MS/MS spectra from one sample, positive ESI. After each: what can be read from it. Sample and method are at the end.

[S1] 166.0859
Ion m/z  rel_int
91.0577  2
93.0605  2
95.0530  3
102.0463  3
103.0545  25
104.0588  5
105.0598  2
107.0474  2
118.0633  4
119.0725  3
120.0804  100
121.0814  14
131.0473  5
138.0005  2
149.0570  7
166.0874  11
Composition C9H12NO2+; not identified further. Class: Carboxylic acids and derivatives. Retention 74 s.
Peaks:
- m/z 103.0545 C8H7+
- m/z 120.0804 C8H10N+
- m/z 131.0473 C9H7O+
- m/z 166.0874 precursor

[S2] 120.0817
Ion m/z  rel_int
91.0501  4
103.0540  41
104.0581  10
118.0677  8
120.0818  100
Composition C8H10N+; not identified further. Possibly formed in the source. Retention 78 s.
Peaks:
- m/z 103.0540 C8H7+
- m/z 120.0818 precursor

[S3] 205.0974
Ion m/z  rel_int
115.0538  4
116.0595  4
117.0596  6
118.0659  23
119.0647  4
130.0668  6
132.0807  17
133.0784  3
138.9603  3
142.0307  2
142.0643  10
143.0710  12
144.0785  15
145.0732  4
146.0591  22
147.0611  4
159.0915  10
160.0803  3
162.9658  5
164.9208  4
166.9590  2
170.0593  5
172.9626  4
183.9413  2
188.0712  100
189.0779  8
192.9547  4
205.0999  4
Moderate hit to Tryptophan, NC(Cc1c[nH]c2ccccc12)C(=O)O; C11H12N2O2 as [M+H]+. The formula is firmer than the structure. Compound class: Organoheterocyclic compounds > Indoles and derivatives. Retention 131 s.
Peaks:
- m/z 115.0538 C9H7+
- m/z 118.0659 C8H8N+
- m/z 130.0668 C9H8N+
- m/z 132.0807 C9H10N+
- m/z 142.0643 C10H8N+
- m/z 146.0591 C9H8NO+
- m/z 159.0915 C10H11N2+
- m/z 170.0593 C11H8NO+
- m/z 188.0712 C11H10NO2+

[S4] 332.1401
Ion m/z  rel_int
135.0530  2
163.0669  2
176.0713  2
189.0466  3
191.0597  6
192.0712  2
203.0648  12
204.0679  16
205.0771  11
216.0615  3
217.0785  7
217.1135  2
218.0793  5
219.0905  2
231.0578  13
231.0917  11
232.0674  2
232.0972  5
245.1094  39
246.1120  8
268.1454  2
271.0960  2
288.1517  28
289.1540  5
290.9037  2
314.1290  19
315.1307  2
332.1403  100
Likely formula C17H18FN3O3 ([M+H]+, ion C17H19FN3O3+). Class: Quinolines and derivatives. Retention 273 s.
Peaks:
- m/z 163.0669 C9H8FN2+
- m/z 189.0466 C10H6FN2O+
- m/z 191.0597 C10H8FN2O+
- m/z 217.0785 C12H10FN2O+
- m/z 217.1135 C13H14FN2+
- m/z 218.0793 C12H12NO3+
- m/z 231.0578 C12H8FN2O2+
- m/z 288.1517 C16H19FN3O+
- m/z 314.1290 C17H17FN3O2+
- m/z 332.1403 precursor

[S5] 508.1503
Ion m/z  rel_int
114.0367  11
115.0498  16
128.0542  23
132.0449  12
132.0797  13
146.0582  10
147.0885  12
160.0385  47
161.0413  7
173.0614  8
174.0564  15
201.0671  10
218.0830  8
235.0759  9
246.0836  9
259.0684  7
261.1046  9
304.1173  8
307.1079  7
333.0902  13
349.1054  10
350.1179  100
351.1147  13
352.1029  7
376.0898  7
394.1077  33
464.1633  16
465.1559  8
Likely formula C21H25N5O8S ([M+H]+, ion C21H26N5O8S+). Retention 299 s.
Ranked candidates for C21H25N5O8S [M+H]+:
- CC1(C)SC(C(NC(=O)C(NC(=O)N2CCNC(=O)C2=O)c2ccccc2)C(=O)O)NC1C(=O)O (in silico): 0.13
- other: 0.87
Peaks:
- m/z 114.0367 C5H8NS+
- m/z 115.0498 C4H7N2O2+
- m/z 128.0542 C6H10NS+
- m/z 132.0449 C8H6NO+
- m/z 132.0797 C9H10N+
- m/z 147.0885 C4H11N4O2+
- m/z 160.0385 C9H6NO2+
- m/z 350.1179 C16H20N3O4S+
- m/z 464.1633 C20H26N5O6S+

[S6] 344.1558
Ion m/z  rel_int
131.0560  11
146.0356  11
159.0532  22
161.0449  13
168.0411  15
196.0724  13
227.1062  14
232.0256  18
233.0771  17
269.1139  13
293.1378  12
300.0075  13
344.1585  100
Not annotated. Retention 304 s.

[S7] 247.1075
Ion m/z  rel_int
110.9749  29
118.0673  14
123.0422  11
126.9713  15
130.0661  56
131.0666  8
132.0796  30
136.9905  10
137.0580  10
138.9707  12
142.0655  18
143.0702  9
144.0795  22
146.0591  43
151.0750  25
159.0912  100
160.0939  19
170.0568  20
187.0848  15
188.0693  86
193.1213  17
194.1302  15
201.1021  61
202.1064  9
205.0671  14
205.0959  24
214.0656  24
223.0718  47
Level 3: C13H14N2O3 | [M+H]+ | N-Acetyltryptophan or isomer | CC(=O)NC(Cc1c[nH]c2ccccc12)C(=O)O. Retention 311 s.
Peaks:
- m/z 130.0661 C9H8N+
- m/z 132.0796 C9H10N+
- m/z 142.0655 C10H8N+
- m/z 144.0795 C10H10N+
- m/z 146.0591 C9H8NO+
- m/z 159.0912 C10H11N2+
- m/z 187.0848 C11H11N2O+
- m/z 188.0693 C11H10NO2+
- m/z 201.1021 C12H13N2O+
- m/z 205.0959 C11H13N2O2+

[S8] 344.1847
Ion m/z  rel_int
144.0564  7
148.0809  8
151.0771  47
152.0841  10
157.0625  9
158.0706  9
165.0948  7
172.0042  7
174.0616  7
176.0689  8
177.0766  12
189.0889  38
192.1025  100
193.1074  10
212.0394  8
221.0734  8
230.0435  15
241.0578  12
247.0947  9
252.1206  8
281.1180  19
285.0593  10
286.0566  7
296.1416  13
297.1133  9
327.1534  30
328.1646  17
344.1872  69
Formula C20H25NO4, ion [M+H]+. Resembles Tetrahydropapaverine (COc1ccc(CC2NCCc3cc(OC)c(OC)cc32)cc1OC) but not peak for peak; possibly an isomer. Retention 313 s.
Peaks:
- m/z 151.0771 C9H11O2+
- m/z 189.0889 C12H13O2+
- m/z 192.1025 C11H14NO2+
- m/z 281.1180 C18H17O3+
- m/z 344.1872 precursor

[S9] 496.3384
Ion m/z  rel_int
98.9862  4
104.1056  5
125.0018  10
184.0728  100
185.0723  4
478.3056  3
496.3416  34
Fragments are those of a lysophosphatidylcholine. Mass fits LPC 16:0, C24H50NO7P, as [M+H]+. The spectrum gives chain length, not branching or attachment site. Retention 543 s.
Peaks:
- m/z 104.1056 C5H14NO+
- m/z 496.3416 precursor

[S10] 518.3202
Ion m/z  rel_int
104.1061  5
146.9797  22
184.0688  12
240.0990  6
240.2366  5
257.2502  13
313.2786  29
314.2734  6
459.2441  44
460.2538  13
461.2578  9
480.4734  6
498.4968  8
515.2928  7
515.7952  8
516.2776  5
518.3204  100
[M+Na]+ of LPC 16:0, C24H50NO7P. Retention 545 s.
Peaks:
- m/z 104.1061 C5H14NO+
- m/z 257.2502 C16H33O2+
- m/z 459.2441 C21H41NaO7P+
- m/z 518.3204 precursor

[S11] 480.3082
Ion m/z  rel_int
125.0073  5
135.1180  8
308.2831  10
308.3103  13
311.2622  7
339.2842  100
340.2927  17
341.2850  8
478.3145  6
LPE 18:1, C23H46NO7P, [M+H]+; lysophosphatidylethanolamine by its class-specific fragments. Double-bond position and branching are not determined. Retention 550 s.
Peaks:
- m/z 135.1180 C10H15+

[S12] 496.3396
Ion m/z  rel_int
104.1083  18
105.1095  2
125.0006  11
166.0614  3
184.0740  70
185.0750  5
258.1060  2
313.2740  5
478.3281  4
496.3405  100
[M+H]+ of LPC 16:0, C24H50NO7P (rule-based lipid annotation). Retention 556 s.
Peaks:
- m/z 104.1083 C5H14NO+
- m/z 125.0006 C2H6O4P+
- m/z 313.2740 C19H37O3+
- m/z 478.3281 C24H49NO6P+
- m/z 496.3405 precursor

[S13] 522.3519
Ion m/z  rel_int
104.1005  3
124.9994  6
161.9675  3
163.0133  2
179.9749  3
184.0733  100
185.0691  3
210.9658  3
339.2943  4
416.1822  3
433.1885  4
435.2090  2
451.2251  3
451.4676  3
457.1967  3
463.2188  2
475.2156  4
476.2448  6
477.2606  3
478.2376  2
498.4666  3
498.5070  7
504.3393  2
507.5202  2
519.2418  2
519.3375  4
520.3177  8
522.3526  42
Composition C26H53NO7P+; not identified further. Class: Glycerophospholipids. Retention 560 s.
Peaks:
- m/z 124.9994 C2H6O4P+
- m/z 522.3526 precursor

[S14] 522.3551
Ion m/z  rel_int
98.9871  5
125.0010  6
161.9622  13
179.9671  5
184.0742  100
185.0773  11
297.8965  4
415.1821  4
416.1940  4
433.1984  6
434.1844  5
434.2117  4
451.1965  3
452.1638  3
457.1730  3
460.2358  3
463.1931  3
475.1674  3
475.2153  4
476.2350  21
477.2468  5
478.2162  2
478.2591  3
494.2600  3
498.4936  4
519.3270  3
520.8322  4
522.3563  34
Composition C26H53NO7P+; not identified further. Class: Glycerophospholipids. Retention 562 s.
Peaks:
- m/z 125.0010 C2H6O4P+
- m/z 179.9671 C3H3NO6P+
- m/z 522.3563 precursor

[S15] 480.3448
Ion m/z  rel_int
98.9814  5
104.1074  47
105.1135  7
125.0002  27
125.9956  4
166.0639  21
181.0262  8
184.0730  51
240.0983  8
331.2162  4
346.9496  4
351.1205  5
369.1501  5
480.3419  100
Likely formula C24H50NO6P ([M+H]+, ion C24H51NO6P+). Class: Glycerophospholipids. Retention 574 s.
Peaks:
- m/z 104.1074 C5H14NO+
- m/z 125.0002 C2H6O4P+
- m/z 125.9956 CH5NO4P+
- m/z 240.0983 C8H19NO5P+
- m/z 480.3419 precursor

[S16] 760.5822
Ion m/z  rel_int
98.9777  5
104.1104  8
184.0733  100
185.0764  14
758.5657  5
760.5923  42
Level 3: PC 34:1 | C42H82NO8P | [M+H]+. Only the total of carbons and double bonds is known. Retention 580 s.

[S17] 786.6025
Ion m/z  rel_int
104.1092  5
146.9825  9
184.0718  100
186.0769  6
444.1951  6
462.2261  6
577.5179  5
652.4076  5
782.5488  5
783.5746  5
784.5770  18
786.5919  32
Composition C44H85NO8P+; not identified further. Class: Glycerophospholipids. Retention 582 s.
Peaks:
- m/z 146.9825 C4H4O4P+
- m/z 462.2261 C21H37NO8P+
- m/z 577.5179 C37H69O4+
- m/z 786.5919 precursor

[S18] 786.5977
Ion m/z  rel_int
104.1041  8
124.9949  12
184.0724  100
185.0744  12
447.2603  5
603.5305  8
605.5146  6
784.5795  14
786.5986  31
PC 36:2, C44H84NO8P, [M+H]+; phosphatidylcholine by its class-specific fragments. Retention 583 s.

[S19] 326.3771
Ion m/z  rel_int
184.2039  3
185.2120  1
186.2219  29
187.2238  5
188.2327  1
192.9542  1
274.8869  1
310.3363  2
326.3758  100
[M]+ of C22H48N: Didecyl-dimethylammonium, CCCCCCCCCC[N+](C)(C)CCCCCCCCCC, or an isomer much like it. Class: Organonitrogen compounds. Retention 592 s.
Ranked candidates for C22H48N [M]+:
- Didecyl-dimethylammonium, CCCCCCCCCC[N+](C)(C)CCCCCCCCCC: 0.95
- other: 0.05
Peaks:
- m/z 184.2039 C12H26N+
- m/z 186.2219 C12H28N+
- m/z 326.3758 precursor

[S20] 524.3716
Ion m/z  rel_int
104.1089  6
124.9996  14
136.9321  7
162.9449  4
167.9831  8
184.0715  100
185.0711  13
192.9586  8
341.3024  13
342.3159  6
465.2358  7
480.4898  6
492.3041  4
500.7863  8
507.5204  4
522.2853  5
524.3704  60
Composition C26H55NO7P+; not identified further. Class: Glycerophospholipids. Retention 604 s.
Peaks:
- m/z 124.9996 C2H6O4P+
- m/z 341.3024 C21H41O3+
- m/z 342.3159 C24H40N+
- m/z 524.3704 precursor

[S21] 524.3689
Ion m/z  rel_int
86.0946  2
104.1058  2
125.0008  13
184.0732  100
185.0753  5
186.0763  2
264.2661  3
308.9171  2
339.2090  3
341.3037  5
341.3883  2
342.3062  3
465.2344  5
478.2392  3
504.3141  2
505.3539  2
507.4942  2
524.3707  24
Level 3: LPC 18:0 | C26H54NO7P | [M+H]+. The spectrum gives chain length, not branching or attachment site. Retention 605 s.
Peaks:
- m/z 125.0008 C2H6O4P+
- m/z 341.3037 C21H41O3+
- m/z 524.3707 precursor

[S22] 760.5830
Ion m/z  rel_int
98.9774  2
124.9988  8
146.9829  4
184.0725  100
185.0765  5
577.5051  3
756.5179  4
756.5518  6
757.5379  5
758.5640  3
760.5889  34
Likely formula C42H82NO8P ([M+H]+, ion C42H83NO8P+). Class: Glycerophospholipids. Retention 611 s.
Peaks:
- m/z 124.9988 C2H6O4P+
- m/z 146.9829 C4H4O4P+
- m/z 760.5889 precursor

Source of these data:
Organism listed for the study: Mus musculus
Acquired on: maXis 4G
Run details: clinical group: diseased lung; material: lung tissue
Data set: Subset of metabolome from diseased human lung for protocol example
